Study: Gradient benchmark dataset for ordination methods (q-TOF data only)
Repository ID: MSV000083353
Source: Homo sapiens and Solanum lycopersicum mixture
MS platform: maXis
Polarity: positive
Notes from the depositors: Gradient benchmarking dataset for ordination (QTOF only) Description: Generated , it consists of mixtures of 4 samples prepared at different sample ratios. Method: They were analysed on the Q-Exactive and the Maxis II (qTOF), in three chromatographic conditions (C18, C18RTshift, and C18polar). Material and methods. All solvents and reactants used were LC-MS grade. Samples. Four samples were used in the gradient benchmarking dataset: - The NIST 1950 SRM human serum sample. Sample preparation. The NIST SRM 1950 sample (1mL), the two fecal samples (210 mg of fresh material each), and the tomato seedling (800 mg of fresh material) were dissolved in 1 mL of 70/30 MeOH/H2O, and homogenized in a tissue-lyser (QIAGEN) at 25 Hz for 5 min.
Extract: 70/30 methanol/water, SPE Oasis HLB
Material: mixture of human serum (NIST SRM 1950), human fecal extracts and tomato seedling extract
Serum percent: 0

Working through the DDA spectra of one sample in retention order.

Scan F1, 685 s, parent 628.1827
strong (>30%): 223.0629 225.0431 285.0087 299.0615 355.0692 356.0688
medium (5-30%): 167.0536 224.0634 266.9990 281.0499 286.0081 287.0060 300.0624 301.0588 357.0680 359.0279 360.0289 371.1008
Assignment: Ion formula C27H34NO16+; adduct and structure open. (p = 1.00).
Peaks: 167.0536: C5H11O6+; 266.9990: C7H7O11+; 281.0499: C9H13O10+; 285.0087: C7H9O12+; 299.0615: C9H15O11+; 356.0688: C7H18NO15+; 357.0680: C11H17O13+

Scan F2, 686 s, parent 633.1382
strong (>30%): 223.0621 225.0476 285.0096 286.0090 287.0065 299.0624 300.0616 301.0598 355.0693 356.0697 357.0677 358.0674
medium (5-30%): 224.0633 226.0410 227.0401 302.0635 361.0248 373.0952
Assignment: Ion formula C27H30NaO16+; adduct and structure open. Another ion of the same compound would help confirm this. (p = 0.97).
Peaks: 223.0621: C11H11O5+; 227.0401: C6H11O9+; 287.0065: C10H7O10+; 299.0624: C9H15O11+

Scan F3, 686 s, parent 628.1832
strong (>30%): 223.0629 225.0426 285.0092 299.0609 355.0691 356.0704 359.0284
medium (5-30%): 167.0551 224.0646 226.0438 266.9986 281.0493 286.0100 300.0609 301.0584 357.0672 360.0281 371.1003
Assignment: Ion formula C27H34NO16+; adduct and structure open. (p = 1.00).
Peaks: 167.0551: C5H11O6+; 266.9986: C7H7O11+; 281.0493: C9H13O10+; 285.0092: C7H9O12+; 299.0609: C9H15O11+; 357.0672: C11H17O13+
